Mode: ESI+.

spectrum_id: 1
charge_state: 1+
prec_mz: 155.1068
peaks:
  55.0548: 13.3  # C4H7+
  67.0546: 100.0  # C5H7+
  71.0495: 19.1  # C4H7O+
  81.0700: 33.2  # C6H9+
  85.0285: 15.4  # C4H5O2+
  93.0699: 14.8  # C7H9+
  95.0493: 19.8  # C6H7O+
  95.0856: 64.7  # C7H11+
  97.0649: 21.4  # C6H9O+
  99.0442: 13.1  # C5H7O2+
  109.0651: 20.9  # C7H9O+
  109.1013: 69.3  # C8H13+
  111.0441: 10.7  # C6H7O2+
  111.0807: 13.8  # C7H11O+
  113.9638: 19.3
  137.0599: 12.2
  137.0964: 11.1  # C9H13O+
  155.1071: 25.6  # precursor
-> Composition C9H15O2+; not identified further. Retention 271 s.

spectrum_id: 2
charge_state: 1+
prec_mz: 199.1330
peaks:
  55.0548: 46.5  # C4H7+
  67.0546: 15.1  # C5H7+
  69.0339: 5.5  # C4H5O+
  69.0703: 12.1  # C5H9+
  79.0545: 19.9  # C6H7+
  81.0701: 10.2  # C6H9+
  83.0857: 35.8  # C6H11+
  91.0543: 4.1  # C7H7+
  93.0701: 13.4  # C7H9+
  97.1013: 100.0  # C7H13+
  107.0856: 39.3  # C8H11+
  111.0805: 4.2  # C7H11O+
  125.0962: 58.0  # C8H13O+
  135.0805: 14.1  # C9H11O+
-> Composition C11H19O3+; not identified further. Retention 289 s.
Chance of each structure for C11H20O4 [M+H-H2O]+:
- 0.28 azelaic acid monoethyl ester, CCOC(=O)CCCCCCCC(=O)O
- 0.72 none of these

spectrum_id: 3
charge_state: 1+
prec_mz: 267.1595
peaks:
  71.0859: 39.6  # C5H11+
  81.0701: 30.2  # C6H9+
  93.0698: 27.4  # C7H9+
  95.0492: 18.5  # C6H7O+
  95.0856: 34.0  # C7H11+
  97.0649: 19.8  # C6H9O+
  99.0444: 22.3  # C5H7O2+
  99.0805: 29.6  # C6H11O+
  107.0855: 27.1  # C8H11+
  109.1014: 21.0  # C8H13+
  121.1012: 20.6  # C9H13+
  133.1015: 24.3  # C10H13+
  137.0962: 25.3  # C9H13O+
  147.1170: 21.5  # C11H15+
  151.1118: 100.0  # C10H15O+
  209.1171: 40.1  # C12H17O3+
  249.1488: 25.4  # C15H21O3+
  249.1853: 76.2
-> Composition C15H23O4+; not identified further. Retention 274 s.

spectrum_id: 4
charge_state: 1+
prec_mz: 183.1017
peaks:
  81.0701: 34.8  # C6H9+
  93.0700: 37.0  # C7H9+
  95.0493: 91.6  # C6H7O+
  95.0856: 72.9  # C7H11+
  97.0649: 44.2  # C6H9O+
  99.0442: 53.1  # C5H7O2+
  109.1013: 42.0  # C8H13+
  113.9638: 51.1
  119.0859: 34.1  # C9H11+
  123.0442: 88.7  # C7H7O2+
  123.0806: 100.0
  125.0598: 75.7  # C7H9O2+
  137.0961: 68.4  # C9H13O+
  140.0474: 34.6  # C7H8O3+•
  147.0807: 34.5  # C10H11O+
  155.0697: 28.9  # C8H11O3+
  165.0913: 78.5  # C10H13O2+
  183.1026: 43.5  # precursor
-> Composition C10H15O3+; not identified further. Retention 270 s.

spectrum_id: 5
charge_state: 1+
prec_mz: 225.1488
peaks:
  67.0547: 40.7  # C5H7+
  81.0701: 37.7  # C6H9+
  83.0493: 21.3  # C5H7O+
  91.0543: 33.3  # C7H7+
  93.0698: 27.7  # C7H9+
  95.0858: 18.1  # C7H11+
  99.0441: 17.5  # C5H7O2+
  105.0699: 40.2  # C8H9+
  107.0856: 53.9  # C8H11+
  109.0648: 15.6  # C7H9O+
  109.1013: 57.7  # C8H13+
  119.0856: 19.0  # C9H11+
  123.1170: 16.2  # C9H15+
  133.1013: 100.0  # C10H13+
  149.0964: 16.5  # C10H13O+
  151.1121: 44.8  # C10H15O+
  179.1069: 27.6  # C11H15O2+
  207.1382: 26.0  # C13H19O2+
-> Ion C13H21O3+, likely [M+H]+ of C13H20O3; structure open. Retention 271 s.

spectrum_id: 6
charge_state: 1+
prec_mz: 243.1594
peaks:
  59.0497: 30.7  # C3H7O+
  67.0545: 13.8  # C5H7+
  81.0701: 31.8  # C6H9+
  91.0542: 14.4  # C7H7+
  93.0698: 16.7  # C7H9+
  107.0857: 22.1  # C8H11+
  109.0649: 27.7  # C7H9O+
  109.1013: 36.9  # C8H13+
  123.0807: 12.4
  123.1172: 24.6  # C9H15+
  127.0758: 23.9  # C7H11O2+
  133.1012: 100.0  # C10H13+
  137.0599: 51.3
  151.1118: 64.5  # C10H15O+
  155.0701: 17.7  # C8H11O3+
  173.0813: 13.7  # C8H13O4+
  179.1065: 11.2  # C11H15O2+
  197.1547: 13.4  # C12H21O2+
-> Ion C13H23O4+, likely [M+H]+ of C13H22O4; structure open. Retention 271 s.

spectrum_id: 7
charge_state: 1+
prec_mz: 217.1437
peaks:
  55.0547: 22.9  # C4H7+
  67.0546: 12.3  # C5H7+
  69.0339: 6.2  # C4H5O+
  69.0701: 10.0  # C5H9+
  79.0545: 16.4  # C6H7+
  81.0699: 8.6  # C6H9+
  83.0858: 27.5  # C6H11+
  93.0699: 5.8  # C7H9+
  97.1013: 77.4  # C7H13+
  107.0856: 38.0  # C8H11+
  109.1017: 5.0  # C8H13+
  125.0962: 100.0  # C8H13O+
  135.0806: 26.6  # C9H11O+
  153.0908: 18.6  # C9H13O2+
  171.1017: 4.0  # C9H15O3+
  171.1385: 9.7  # C10H19O2+
  217.1432: 39.2  # precursor
-> Composition C11H21O4+; not identified further. Retention 289 s.

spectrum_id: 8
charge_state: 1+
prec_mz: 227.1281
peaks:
  67.0546: 21.1  # C5H7+
  69.0703: 20.3  # C5H9+
  71.0495: 22.8  # C4H7O+
  81.0702: 24.7  # C6H9+
  93.0701: 24.4  # C7H9+
  95.0856: 24.1  # C7H11+
  97.1012: 27.3  # C7H13+
  107.0856: 32.8  # C8H11+
  109.1012: 100.0  # C8H13+
  121.1012: 31.7  # C9H13+
  123.0805: 53.8
  125.0965: 42.7  # C8H13O+
  127.1121: 31.0  # C8H15O+
  133.1010: 19.6  # C10H13+
  135.1169: 24.1  # C10H15+
  151.1119: 41.4  # C10H15O+
  209.1548: 36.3
  227.1273: 68.5  # precursor
-> Composition C12H19O4+; not identified further. Retention 288 s.

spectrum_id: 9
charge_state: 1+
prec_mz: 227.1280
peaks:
  67.0546: 22.0  # C5H7+
  71.0496: 14.5  # C4H7O+
  81.0702: 16.6  # C6H9+
  93.0700: 15.4  # C7H9+
  95.0858: 14.9  # C7H11+
  97.1013: 32.2  # C7H13+
  99.0441: 21.1  # C5H7O2+
  99.0807: 24.0  # C6H11O+
  107.0855: 34.1  # C8H11+
  109.1012: 59.9  # C8H13+
  123.0805: 45.2
  125.0963: 52.9  # C8H13O+
  127.1120: 13.9  # C8H15O+
  151.1121: 39.9  # C10H15O+
  163.1120: 24.1  # C11H15O+
  189.1125: 20.0  # C9H17O4+
  209.1548: 29.0
  227.1277: 100.0  # precursor
-> Composition C12H19O4+; not identified further. Retention 268 s.

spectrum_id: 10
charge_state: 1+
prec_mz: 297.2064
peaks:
  55.0547: 20.9  # C4H7+
  67.0547: 40.5  # C5H7+
  69.0703: 32.3  # C5H9+
  71.0859: 21.6  # C5H11+
  79.0545: 36.1  # C6H7+
  81.0701: 89.1  # C6H9+
  93.0701: 51.1  # C7H9+
  95.0856: 91.0  # C7H11+
  107.0856: 55.4  # C8H11+
  109.1012: 36.3  # C8H13+
  111.0807: 30.8  # C7H11O+
  121.1013: 100.0  # C9H13+
  123.1169: 22.0  # C9H15+
  125.0962: 23.9  # C8H13O+
  135.1170: 31.4  # C10H15+
  163.1479: 39.2
  251.2008: 23.9
  279.1958: 43.3  # C17H27O3+
-> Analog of FA 18:3;O; mass difference +1.9793, +O -CH2. So [M+H]+ of C17H28O4. The scaffold is a hypothesis. Retention 270 s.

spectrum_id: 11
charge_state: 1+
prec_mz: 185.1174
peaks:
  55.0185: 10.0  # C3H3O+
  55.0548: 90.5  # C4H7+
  67.0547: 20.3  # C5H7+
  69.0341: 7.9  # C4H5O+
  69.0703: 28.4  # C5H9+
  79.0545: 24.9  # C6H7+
  81.0702: 18.7  # C6H9+
  83.0858: 99.0  # C6H11+
  85.0650: 7.5  # C5H9O+
  93.0701: 17.3  # C7H9+
  95.0859: 5.6  # C7H11+
  97.1013: 100.0  # C7H13+
  107.0857: 34.2  # C8H11+
  111.0804: 21.5  # C7H11O+
  121.0652: 5.7  # C8H9O+
  121.1016: 7.0  # C9H13+
  125.0963: 53.3  # C8H13O+
  135.0811: 7.2  # C9H11O+
-> Composition C10H17O3+; not identified further. Retention 288 s.
Chance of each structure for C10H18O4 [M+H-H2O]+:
- 0.22 COC(=O)CCCCCCCC(=O)O
- 0.04 Sebacic acid, O=C(O)CCCCCCCCC(=O)O
- 0.74 none of these

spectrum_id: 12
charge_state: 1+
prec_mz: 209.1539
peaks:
  71.0495: 10.8  # C4H7O+
  81.0702: 16.5  # C6H9+
  93.0701: 13.3  # C7H9+
  95.0854: 9.4  # C7H11+
  99.0445: 12.3  # C5H7O2+
  107.0857: 15.6  # C8H11+
  109.1014: 9.1  # C8H13+
  121.0649: 8.2  # C8H9O+
  121.1012: 13.7  # C9H13+
  123.0804: 16.7
  131.0856: 8.2  # C10H11+
  145.1012: 13.4  # C11H13+
  149.0600: 9.6
  149.0965: 9.1  # C10H13O+
  153.0910: 16.0  # C9H13O2+
  163.1126: 11.1  # C11H15O+
  191.1065: 11.4
  209.1539: 100.0  # precursor
-> Composition C13H21O2+; not identified further. Retention 280 s.

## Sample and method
Organism or sample type: Homo sapiens
MS platform: Q Exactive
Sample: material: skin swab
Dataset: Pharm vs Control Skin study
MassIVE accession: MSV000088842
